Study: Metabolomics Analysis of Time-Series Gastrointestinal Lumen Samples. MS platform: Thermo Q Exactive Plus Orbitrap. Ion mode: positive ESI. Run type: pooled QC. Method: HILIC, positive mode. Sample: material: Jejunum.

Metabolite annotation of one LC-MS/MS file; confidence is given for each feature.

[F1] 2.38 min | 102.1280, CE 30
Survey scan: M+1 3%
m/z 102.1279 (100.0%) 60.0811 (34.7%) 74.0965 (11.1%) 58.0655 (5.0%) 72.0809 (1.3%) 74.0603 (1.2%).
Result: The ion is C6H16N+. Class: Organonitrogen compounds. (p = 1.00).
Assigned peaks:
  58.0655: C3H8N+ loss of C3H8
  60.0811: C3H10N+ loss of C3H6
  74.0965: C4H12N+ loss of C2H4
  102.1279: precursor

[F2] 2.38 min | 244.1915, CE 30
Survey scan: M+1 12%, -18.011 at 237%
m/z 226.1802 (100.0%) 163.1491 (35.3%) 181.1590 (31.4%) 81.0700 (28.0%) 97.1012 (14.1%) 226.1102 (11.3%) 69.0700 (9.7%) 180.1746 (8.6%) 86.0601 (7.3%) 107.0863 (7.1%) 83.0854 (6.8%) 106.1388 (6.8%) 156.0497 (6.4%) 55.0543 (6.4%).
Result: Likely formula C13H25NO3 ([M+H]+, ion C13H26NO3+). Class: Fatty Acyls. (p = 0.94).
Candidates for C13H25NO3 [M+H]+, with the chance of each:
  12-formamidododecanoic acid, O=CNCCCCCCCCCCCC(=O)O (16%)
  N-Undecanoylglycine, CCCCCCCCCCC(=O)NCC(=O)O (9%)
  13-amino-13-oxotridecanoic acid, NC(=O)CCCCCCCCCCCC(=O)O (in silico) (3%)
  other (72%)
Assigned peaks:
  55.0543: C4H7+
  69.0700: C5H9+
  81.0700: C6H9+
  83.0854: C6H11+
  86.0601: C4H8NO+
  97.1012: C7H13+
  107.0863: C8H11+
  163.1491: C12H19+ loss of CH7NO3
  180.1746: C12H22N+ loss of CH2O2 + H2O
  181.1590: C12H21O+ loss of CH5NO2
  226.1802: C13H24NO2+ loss of H2O

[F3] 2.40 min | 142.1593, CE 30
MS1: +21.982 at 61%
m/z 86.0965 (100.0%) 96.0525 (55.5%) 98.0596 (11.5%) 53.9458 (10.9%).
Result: The ion is C9H20N+. (p = 1.00).
Assigned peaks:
  86.0965: C5H12N+ loss of C4H8

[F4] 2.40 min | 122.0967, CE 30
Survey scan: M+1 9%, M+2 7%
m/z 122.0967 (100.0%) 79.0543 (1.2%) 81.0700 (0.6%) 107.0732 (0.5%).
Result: The ion is C8H12N+. (p = 1.00).
Assigned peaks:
  79.0543: C6H7+ loss of C2H5N
  81.0700: C6H9+ loss of C2H3N
  107.0732: C7H9N+•
  122.0967: precursor

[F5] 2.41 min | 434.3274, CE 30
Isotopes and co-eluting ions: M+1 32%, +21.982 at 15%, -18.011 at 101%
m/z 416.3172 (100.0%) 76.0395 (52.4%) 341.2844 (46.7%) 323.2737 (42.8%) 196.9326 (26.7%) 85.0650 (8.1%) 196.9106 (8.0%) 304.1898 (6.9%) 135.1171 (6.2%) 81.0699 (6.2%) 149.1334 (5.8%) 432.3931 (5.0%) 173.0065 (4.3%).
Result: Tentative: Glycolithocholic acid (C26H43NO4, [M+H]+), CC(CCC(=O)NCC(=O)O)C1CCC2C3CCC4CC(O)CCC4(C)C3CCC12C, or a close isomer. (Lipids and lipid-like molecules > Steroids and steroid derivatives).
Assigned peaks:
  76.0395: C2H6NO2+
  149.1334: C11H17+
  323.2737: C24H35+
  341.2844: C24H37O+ loss of C2H7NO3
  416.3172: C26H42NO3+ loss of H2O

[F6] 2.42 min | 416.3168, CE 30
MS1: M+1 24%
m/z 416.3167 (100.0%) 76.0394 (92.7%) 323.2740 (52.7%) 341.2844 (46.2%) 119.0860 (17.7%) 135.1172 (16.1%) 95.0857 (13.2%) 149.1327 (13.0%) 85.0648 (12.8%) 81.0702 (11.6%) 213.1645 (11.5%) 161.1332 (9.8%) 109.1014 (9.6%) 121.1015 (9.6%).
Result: The ion is C26H42NO3+. Class: Steroids and steroid derivatives. May be an in-source fragment. (p = 1.00).
Assigned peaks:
  76.0394: C2H6NO2+
  81.0702: C6H9+
  85.0648: C5H9O+
  95.0857: C7H11+
  109.1014: C8H13+
  119.0860: C9H11+
  121.1015: C9H13+
  135.1172: C10H15+
  149.1327: C11H17+
  161.1332: C12H17+
  213.1645: C16H21+
  323.2740: C24H35+ loss of C2H7NO3
  341.2844: C24H37O+ loss of C2H5NO2
  416.3167: precursor

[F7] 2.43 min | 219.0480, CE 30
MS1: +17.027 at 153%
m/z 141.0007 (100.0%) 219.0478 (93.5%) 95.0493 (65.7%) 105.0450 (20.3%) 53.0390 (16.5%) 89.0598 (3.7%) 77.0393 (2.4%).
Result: Likely formula C12H10O2S ([M+H]+, ion C12H11O2S+). Class: Benzene and substituted derivatives. (p = 1.00).
Candidates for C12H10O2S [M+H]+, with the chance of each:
  Diphenylsulfone, O=S(=O)(c1ccccc1)c1ccccc1 (45%)
  other (55%)
Assigned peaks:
  53.0390: C4H5+
  95.0493: C6H7O+
  141.0007: C6H5O2S+ loss of C6H6
  219.0478: precursor

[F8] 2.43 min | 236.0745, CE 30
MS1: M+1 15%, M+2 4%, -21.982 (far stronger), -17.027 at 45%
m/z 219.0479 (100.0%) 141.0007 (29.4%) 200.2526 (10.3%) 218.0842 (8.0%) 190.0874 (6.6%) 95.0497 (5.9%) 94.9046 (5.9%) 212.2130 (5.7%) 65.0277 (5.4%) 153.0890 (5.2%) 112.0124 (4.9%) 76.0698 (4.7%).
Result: [M+NH4]+ of C12H10O2S: Diphenylsulfone, O=S(=O)(c1ccccc1)c1ccccc1. Class: Benzene and substituted derivatives. (p = 0.92).
Candidates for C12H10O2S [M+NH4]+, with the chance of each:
  Diphenylsulfone, O=S(=O)(c1ccccc1)c1ccccc1 (92%)
  other (8%)
Assigned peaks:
  95.0497: C6H7O+
  141.0007: C6H5O2S+ (*S(=O)(=O)c1ccccc1)
  190.0874: C11H12NO2+ loss of CH2S
  219.0479: C12H11O2S+ loss of NH3

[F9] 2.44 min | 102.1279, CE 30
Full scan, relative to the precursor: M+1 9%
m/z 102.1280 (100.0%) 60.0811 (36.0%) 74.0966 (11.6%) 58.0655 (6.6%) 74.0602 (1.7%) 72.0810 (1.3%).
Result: The ion is C6H16N+. Class: Organonitrogen compounds. (p = 1.00).
Assigned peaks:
  58.0655: C3H8N+ loss of C3H8
  60.0811: C3H10N+ loss of C3H6
  74.0966: C4H12N+ loss of C2H4
  102.1280: precursor

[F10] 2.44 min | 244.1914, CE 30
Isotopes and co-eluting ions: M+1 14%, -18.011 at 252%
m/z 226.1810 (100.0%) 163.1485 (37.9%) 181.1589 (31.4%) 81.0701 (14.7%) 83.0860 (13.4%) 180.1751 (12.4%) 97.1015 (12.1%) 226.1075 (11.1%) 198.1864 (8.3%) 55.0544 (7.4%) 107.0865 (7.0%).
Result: Likely formula C13H25NO3 ([M+H]+, ion C13H26NO3+). Class: Fatty Acyls. (p = 0.95).
Candidates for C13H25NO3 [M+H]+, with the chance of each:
  12-formamidododecanoic acid, O=CNCCCCCCCCCCCC(=O)O (16%)
  N-Undecanoylglycine, CCCCCCCCCCC(=O)NCC(=O)O (9%)
  13-amino-13-oxotridecanoic acid, NC(=O)CCCCCCCCCCCC(=O)O (in silico) (3%)
  other (72%)
Assigned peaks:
  55.0544: C4H7+
  81.0701: C6H9+
  83.0860: C6H11+
  97.1015: C7H13+
  107.0865: C8H11+
  163.1485: C12H19+ loss of CH7NO3
  180.1751: C12H22N+ loss of CH2O2 + H2O
  181.1589: C12H21O+ loss of CH5NO2
  198.1864: C12H24NO+ loss of CH2O2
  226.1810: C13H24NO2+ loss of H2O

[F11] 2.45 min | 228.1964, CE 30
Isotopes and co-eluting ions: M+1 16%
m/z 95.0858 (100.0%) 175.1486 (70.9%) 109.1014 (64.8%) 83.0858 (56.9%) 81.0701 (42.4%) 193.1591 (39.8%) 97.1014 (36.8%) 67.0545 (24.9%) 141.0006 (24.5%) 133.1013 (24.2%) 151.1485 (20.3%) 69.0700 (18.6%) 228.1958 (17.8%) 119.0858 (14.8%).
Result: The ion is C13H26NO2+. Class: Fatty Acyls. (p = 1.00).
Assigned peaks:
  67.0545: C5H7+
  69.0700: C5H9+
  81.0701: C6H9+
  83.0858: C6H11+
  95.0858: C7H11+
  97.1014: C7H13+
  109.1014: C8H13+
  119.0858: C9H11+
  133.1013: C10H13+ loss of C3H13NO2
  151.1485: C11H19+ loss of C2H7NO2
  175.1486: C13H19+ loss of 2 H2O + NH3
  193.1591: C13H21O+ loss of H2O + NH3
  228.1958: precursor

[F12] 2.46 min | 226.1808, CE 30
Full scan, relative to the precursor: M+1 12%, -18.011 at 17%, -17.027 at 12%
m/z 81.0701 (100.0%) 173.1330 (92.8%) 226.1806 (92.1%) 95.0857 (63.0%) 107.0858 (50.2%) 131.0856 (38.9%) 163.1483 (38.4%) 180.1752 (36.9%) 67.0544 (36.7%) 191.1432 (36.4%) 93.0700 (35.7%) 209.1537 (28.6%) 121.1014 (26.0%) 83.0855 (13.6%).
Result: The ion is C13H24NO2+. (p = 1.00).
Assigned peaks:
  67.0544: C5H7+
  81.0701: C6H9+
  83.0855: C6H11+
  93.0700: C7H9+
  95.0857: C7H11+
  107.0858: C8H11+
  121.1014: C9H13+
  131.0856: C10H11+ loss of C3H13NO2
  163.1483: C12H19+ loss of CH5NO2
  173.1330: C13H17+ loss of 2 H2O + NH3
  180.1752: C12H22N+ loss of CH2O2
  191.1432: C13H19O+ loss of H2O + NH3
  209.1537: C13H21O2+ loss of NH3
  226.1806: precursor

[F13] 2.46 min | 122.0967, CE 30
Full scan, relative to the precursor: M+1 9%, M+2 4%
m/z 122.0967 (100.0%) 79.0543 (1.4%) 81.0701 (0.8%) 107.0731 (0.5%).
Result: The ion is C8H12N+. (p = 1.00).
Assigned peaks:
  79.0543: C6H7+ loss of C2H5N
  81.0701: C6H9+ loss of C2H3N
  107.0731: C7H9N+•
  122.0967: precursor

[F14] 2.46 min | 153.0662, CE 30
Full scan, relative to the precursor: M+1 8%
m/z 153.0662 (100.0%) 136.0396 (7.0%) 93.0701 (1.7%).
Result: Likely formula C7H8N2O2 ([M+H]+, ion C7H9N2O2+). (p = 0.97).
Candidates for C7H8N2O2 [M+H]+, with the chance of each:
  N1-Methyl-4-pyridone-3-carboxamide, Cn1ccc(=O)c(C(N)=O)c1 (14%)
  other (86%)
Assigned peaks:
  136.0396: C7H6NO2+ loss of NH3
  153.0662: precursor

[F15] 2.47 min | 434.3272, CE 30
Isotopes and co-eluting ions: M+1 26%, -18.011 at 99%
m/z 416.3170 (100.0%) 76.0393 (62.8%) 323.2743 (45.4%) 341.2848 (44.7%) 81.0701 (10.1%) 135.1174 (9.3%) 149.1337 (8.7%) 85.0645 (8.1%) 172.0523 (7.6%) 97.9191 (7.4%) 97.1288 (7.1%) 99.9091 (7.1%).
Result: Glycolithocholic acid, C26H43NO4, [M+H]+, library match (level 2). SMILES CC(CCC(=O)NCC(=O)O)C1CCC2C3CCC4CC(O)CCC4(C)C3CCC12C.
Assigned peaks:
  76.0393: C2H6NO2+
  149.1337: C11H17+
  323.2743: C24H35+
  341.2848: C24H37O+ loss of C2H7NO3
  416.3170: C26H42NO3+ loss of H2O

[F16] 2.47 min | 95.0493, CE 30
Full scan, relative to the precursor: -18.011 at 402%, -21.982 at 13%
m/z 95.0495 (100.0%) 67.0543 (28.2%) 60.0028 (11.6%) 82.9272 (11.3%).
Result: The ion is C6H7O+. (p = 0.95).
Assigned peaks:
  67.0543: C5H7+ loss of CO
  95.0495: precursor

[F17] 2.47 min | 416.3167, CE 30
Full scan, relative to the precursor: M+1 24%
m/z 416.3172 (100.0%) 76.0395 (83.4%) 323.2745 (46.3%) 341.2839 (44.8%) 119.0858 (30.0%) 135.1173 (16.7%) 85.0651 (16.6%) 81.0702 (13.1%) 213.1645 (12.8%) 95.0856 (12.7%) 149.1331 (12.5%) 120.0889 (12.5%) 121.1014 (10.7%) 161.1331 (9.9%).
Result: The ion is C26H42NO3+. Class: Steroids and steroid derivatives. (p = 1.00).
Assigned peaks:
  76.0395: C2H6NO2+
  81.0702: C6H9+
  85.0651: C5H9O+
  95.0856: C7H11+
  119.0858: C9H11+
  121.1014: C9H13+
  135.1173: C10H15+
  149.1331: C11H17+
  161.1331: C12H17+
  213.1645: C16H21+
  323.2745: C24H35+ loss of C2H7NO3
  341.2839: C24H37O+ loss of C2H5NO2
  416.3172: precursor

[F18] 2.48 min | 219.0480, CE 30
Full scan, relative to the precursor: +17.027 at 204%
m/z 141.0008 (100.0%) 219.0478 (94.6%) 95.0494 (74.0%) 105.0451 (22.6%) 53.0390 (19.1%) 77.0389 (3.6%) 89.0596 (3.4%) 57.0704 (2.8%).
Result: Likely formula C12H10O2S ([M+H]+, ion C12H11O2S+). Class: Benzene and substituted derivatives. (p = 1.00).
Candidates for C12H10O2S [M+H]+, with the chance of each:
  Diphenylsulfone, O=S(=O)(c1ccccc1)c1ccccc1 (45%)
  other (55%)
Assigned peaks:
  53.0390: C4H5+
  95.0494: C6H7O+
  141.0008: C6H5O2S+ loss of C6H6
  219.0478: precursor

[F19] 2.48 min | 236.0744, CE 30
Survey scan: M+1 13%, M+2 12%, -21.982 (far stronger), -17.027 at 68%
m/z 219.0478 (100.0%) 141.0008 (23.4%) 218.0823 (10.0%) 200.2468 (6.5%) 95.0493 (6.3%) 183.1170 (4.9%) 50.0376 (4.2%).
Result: [M+NH4]+ of C12H10O2S: Diphenylsulfone, O=S(=O)(c1ccccc1)c1ccccc1. Class: Benzene and substituted derivatives. (p = 0.94).
Candidates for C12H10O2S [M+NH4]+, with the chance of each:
  Diphenylsulfone, O=S(=O)(c1ccccc1)c1ccccc1 (94%)
  other (6%)
Assigned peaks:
  95.0493: C6H7O+
  141.0008: C6H5O2S+ (*S(=O)(=O)c1ccccc1)
  219.0478: C12H11O2S+ loss of NH3

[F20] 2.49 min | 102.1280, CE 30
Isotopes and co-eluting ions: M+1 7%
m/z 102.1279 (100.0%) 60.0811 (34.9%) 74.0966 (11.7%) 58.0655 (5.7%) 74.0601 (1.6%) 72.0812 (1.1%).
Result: The ion is C6H16N+. Class: Organonitrogen compounds. (p = 1.00).
Assigned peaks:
  58.0655: C3H8N+ loss of C3H8
  60.0811: C3H10N+ loss of C3H6
  74.0966: C4H12N+ loss of C2H4
  102.1279: precursor

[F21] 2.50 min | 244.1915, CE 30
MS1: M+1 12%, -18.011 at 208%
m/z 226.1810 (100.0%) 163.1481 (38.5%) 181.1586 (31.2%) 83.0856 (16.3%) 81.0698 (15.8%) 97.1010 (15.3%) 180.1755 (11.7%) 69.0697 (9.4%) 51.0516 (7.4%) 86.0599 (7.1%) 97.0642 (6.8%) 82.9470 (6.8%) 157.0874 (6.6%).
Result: Likely formula C13H25NO3 ([M+H]+, ion C13H26NO3+). (p = 0.95).
Candidates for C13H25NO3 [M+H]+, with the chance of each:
  12-formamidododecanoic acid, O=CNCCCCCCCCCCCC(=O)O (16%)
  N-Undecanoylglycine, CCCCCCCCCCC(=O)NCC(=O)O (9%)
  13-amino-13-oxotridecanoic acid, NC(=O)CCCCCCCCCCCC(=O)O (in silico) (3%)
  other (72%)
Assigned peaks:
  69.0697: C5H9+
  81.0698: C6H9+
  83.0856: C6H11+
  86.0599: C4H8NO+
  97.0642: C6H9O+
  97.1010: C7H13+
  163.1481: C12H19+ loss of CH7NO3
  180.1755: C12H22N+ loss of CH2O2 + H2O
  181.1586: C12H21O+ loss of CH5NO2
  226.1810: C13H24NO2+ loss of H2O

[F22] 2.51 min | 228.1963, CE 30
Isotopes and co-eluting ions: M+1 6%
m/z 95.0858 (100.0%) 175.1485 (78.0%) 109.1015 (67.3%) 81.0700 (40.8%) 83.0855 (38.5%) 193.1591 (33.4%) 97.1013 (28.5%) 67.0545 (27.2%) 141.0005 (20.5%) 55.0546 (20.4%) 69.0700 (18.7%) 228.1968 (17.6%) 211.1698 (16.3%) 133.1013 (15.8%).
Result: The ion is C13H26NO2+. Class: Fatty Acyls. (p = 1.00).
Assigned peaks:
  55.0546: C4H7+
  67.0545: C5H7+
  69.0700: C5H9+
  81.0700: C6H9+
  83.0855: C6H11+
  95.0858: C7H11+
  97.1013: C7H13+
  109.1015: C8H13+
  133.1013: C10H13+ loss of C3H13NO2
  175.1485: C13H19+ loss of 2 H2O + NH3
  193.1591: C13H21O+ loss of H2O + NH3
  211.1698: C13H23O2+ loss of NH3
  228.1968: precursor

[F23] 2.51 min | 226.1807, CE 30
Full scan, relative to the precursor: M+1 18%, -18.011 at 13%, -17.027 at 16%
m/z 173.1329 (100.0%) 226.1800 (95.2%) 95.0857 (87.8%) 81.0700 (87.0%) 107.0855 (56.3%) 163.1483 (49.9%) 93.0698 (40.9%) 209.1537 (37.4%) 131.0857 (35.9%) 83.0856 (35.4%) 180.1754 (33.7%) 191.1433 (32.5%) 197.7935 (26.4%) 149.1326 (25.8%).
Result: Level 3: related to the [M+H-H2O]+ ion of Brassylic acid, O=C(O)CCCCCCCCCCCC(=O)O, with +HN -O (-0.9840 Da). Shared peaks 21, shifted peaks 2. That gives C13H24NO2+. The scaffold is a hypothesis. Co-elutes with F21, which gives this ion as a fragment: possibly formed in the source.
Assigned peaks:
  81.0700: C6H9+
  83.0856: C6H11+
  93.0698: C7H9+
  95.0857: C7H11+
  107.0855: C8H11+
  131.0857: C10H11+ loss of C3H13NO2
  149.1326: C11H17+ loss of C2H7NO2
  163.1483: C12H19+ loss of CH5NO2
  173.1329: C13H17+ loss of 2 H2O + NH3
  180.1754: C12H22N+ loss of CH2O2
  191.1433: C13H19O+ loss of H2O + NH3
  209.1537: C13H21O2+ loss of NH3
  226.1800: precursor

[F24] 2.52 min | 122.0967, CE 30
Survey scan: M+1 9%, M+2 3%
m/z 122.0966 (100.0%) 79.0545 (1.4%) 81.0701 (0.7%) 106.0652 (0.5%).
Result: The ion is C8H12N+. (p = 1.00).
Assigned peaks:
  79.0545: C6H7+ loss of C2H5N
  81.0701: C6H9+ loss of C2H3N
  106.0652: C7H8N+ loss of CH4
  122.0966: precursor

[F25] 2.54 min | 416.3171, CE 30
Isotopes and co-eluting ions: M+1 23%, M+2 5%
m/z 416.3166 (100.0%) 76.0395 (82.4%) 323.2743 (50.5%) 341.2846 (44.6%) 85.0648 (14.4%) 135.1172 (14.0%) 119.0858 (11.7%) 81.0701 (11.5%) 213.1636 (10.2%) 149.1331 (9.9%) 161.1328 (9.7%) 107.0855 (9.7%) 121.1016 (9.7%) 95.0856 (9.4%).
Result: The ion is C26H42NO3+. Class: Steroids and steroid derivatives. May be an in-source fragment. (p = 1.00).
Assigned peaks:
  76.0395: C2H6NO2+
  81.0701: C6H9+
  85.0648: C5H9O+
  95.0856: C7H11+
  107.0855: C8H11+
  119.0858: C9H11+
  121.1016: C9H13+
  135.1172: C10H15+
  149.1331: C11H17+
  161.1328: C12H17+
  213.1636: C16H21+
  323.2743: C24H35+ loss of C2H7NO3
  341.2846: C24H37O+ loss of C2H5NO2
  416.3166: precursor

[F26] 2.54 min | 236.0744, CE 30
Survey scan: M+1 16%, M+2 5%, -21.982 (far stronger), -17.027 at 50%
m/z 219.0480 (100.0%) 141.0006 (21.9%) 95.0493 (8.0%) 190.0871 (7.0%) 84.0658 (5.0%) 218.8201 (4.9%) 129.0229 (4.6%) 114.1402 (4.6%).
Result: [M+NH4]+ of C12H10O2S: Diphenylsulfone, O=S(=O)(c1ccccc1)c1ccccc1. Class: Benzene and substituted derivatives. (p = 0.94).
Candidates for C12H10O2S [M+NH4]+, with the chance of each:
  Diphenylsulfone, O=S(=O)(c1ccccc1)c1ccccc1 (94%)
  other (6%)
Assigned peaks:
  95.0493: C6H7O+
  141.0006: C6H5O2S+ (*S(=O)(=O)c1ccccc1)
  190.0871: C11H12NO2+ loss of CH2S
  219.0480: C12H11O2S+ loss of NH3

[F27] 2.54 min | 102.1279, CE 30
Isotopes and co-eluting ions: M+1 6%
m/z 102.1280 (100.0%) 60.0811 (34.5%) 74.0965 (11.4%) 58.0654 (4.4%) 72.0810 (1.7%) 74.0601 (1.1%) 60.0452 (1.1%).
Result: The ion is C6H16N+. Class: Organonitrogen compounds. (p = 1.00).
Assigned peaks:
  58.0654: C3H8N+ loss of C3H8
  60.0811: C3H10N+ loss of C3H6
  72.0810: C4H10N+ loss of C2H6
  74.0965: C4H12N+ loss of C2H4
  102.1280: precursor

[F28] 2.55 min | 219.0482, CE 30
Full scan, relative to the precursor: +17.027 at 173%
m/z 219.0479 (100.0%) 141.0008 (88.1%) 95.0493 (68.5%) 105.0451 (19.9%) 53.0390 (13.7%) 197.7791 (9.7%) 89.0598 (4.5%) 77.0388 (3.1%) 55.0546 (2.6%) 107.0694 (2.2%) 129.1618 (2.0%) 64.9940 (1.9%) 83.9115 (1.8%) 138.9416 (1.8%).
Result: Likely formula C12H10O2S ([M+H]+, ion C12H11O2S+). (p = 0.99).
Candidates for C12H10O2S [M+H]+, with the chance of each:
  Diphenylsulfone, O=S(=O)(c1ccccc1)c1ccccc1 (45%)
  other (55%)
Assigned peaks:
  53.0390: C4H5+
  95.0493: C6H7O+
  141.0008: C6H5O2S+ loss of C6H6
  219.0479: precursor

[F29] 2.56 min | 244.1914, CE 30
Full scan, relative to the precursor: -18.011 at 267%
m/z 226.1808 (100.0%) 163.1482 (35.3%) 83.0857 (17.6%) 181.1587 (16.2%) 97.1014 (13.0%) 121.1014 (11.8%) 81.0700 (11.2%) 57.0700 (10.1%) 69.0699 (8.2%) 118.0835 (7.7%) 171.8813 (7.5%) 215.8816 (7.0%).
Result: Likely formula C13H25NO3 ([M+H]+, ion C13H26NO3+). Class: Fatty Acyls. (p = 0.94).
Candidates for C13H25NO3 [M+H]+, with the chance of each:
  12-formamidododecanoic acid, O=CNCCCCCCCCCCCC(=O)O (16%)
  N-Undecanoylglycine, CCCCCCCCCCC(=O)NCC(=O)O (9%)
  13-amino-13-oxotridecanoic acid, NC(=O)CCCCCCCCCCCC(=O)O (in silico) (3%)
  other (72%)
Assigned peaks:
  57.0700: C4H9+
  69.0699: C5H9+
  81.0700: C6H9+
  83.0857: C6H11+
  97.1014: C7H13+
  121.1014: C9H13+
  163.1482: C12H19+ loss of CH7NO3
  181.1587: C12H21O+ loss of CH5NO2
  226.1808: C13H24NO2+ loss of H2O

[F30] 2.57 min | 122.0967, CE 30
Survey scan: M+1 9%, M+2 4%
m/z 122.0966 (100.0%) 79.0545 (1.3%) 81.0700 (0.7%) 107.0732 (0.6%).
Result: The ion is C8H12N+. (p = 1.00).
Assigned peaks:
  79.0545: C6H7+ loss of C2H5N
  81.0700: C6H9+ loss of C2H3N
  107.0732: C7H9N+•
  122.0966: precursor

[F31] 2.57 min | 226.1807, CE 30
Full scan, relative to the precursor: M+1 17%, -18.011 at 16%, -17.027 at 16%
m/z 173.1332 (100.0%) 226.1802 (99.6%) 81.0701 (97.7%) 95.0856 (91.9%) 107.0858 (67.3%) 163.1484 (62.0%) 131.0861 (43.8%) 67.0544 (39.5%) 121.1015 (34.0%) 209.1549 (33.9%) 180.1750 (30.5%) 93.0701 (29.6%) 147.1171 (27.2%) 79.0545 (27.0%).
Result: The ion is C13H24NO2+. (p = 1.00).
Assigned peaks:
  67.0544: C5H7+
  79.0545: C6H7+
  81.0701: C6H9+
  93.0701: C7H9+
  95.0856: C7H11+
  107.0858: C8H11+
  121.1015: C9H13+
  131.0861: C10H11+ loss of C3H13NO2
  147.1171: C11H15+ loss of C2H9NO2
  163.1484: C12H19+ loss of CH5NO2
  173.1332: C13H17+ loss of 2 H2O + NH3
  180.1750: C12H22N+ loss of CH2O2
  209.1549: C13H21O2+ loss of NH3
  226.1802: precursor

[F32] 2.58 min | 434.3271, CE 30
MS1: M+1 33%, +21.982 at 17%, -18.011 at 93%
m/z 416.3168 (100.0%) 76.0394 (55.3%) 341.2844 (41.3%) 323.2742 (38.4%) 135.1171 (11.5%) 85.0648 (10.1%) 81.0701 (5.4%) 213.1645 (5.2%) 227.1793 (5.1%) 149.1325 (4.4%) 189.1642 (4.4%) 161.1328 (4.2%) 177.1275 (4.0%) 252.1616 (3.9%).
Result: Tentative: Glycolithocholic acid (C26H43NO4, [M+H]+), CC(CCC(=O)NCC(=O)O)C1CCC2C3CCC4CC(O)CCC4(C)C3CCC12C, or a close isomer. Class: Steroids and steroid derivatives.
Assigned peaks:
  76.0394: C2H6NO2+
  149.1325: C11H17+
  323.2742: C24H35+
  341.2844: C24H37O+ loss of C2H7NO3
  416.3168: C26H42NO3+ loss of H2O

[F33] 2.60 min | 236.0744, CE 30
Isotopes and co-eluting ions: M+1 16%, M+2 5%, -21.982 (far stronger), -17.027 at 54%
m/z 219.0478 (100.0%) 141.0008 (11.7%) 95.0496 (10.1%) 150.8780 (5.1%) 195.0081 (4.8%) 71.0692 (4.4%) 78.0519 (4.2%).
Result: [M+NH4]+ of C12H10O2S: Diphenylsulfone, O=S(=O)(c1ccccc1)c1ccccc1. (p = 0.94).
Candidates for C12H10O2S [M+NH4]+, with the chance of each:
  Diphenylsulfone, O=S(=O)(c1ccccc1)c1ccccc1 (94%)
  other (6%)
Assigned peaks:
  95.0496: C6H7O+
  141.0008: C6H5O2S+ (*S(=O)(=O)c1ccccc1)
  219.0478: C12H11O2S+ loss of NH3
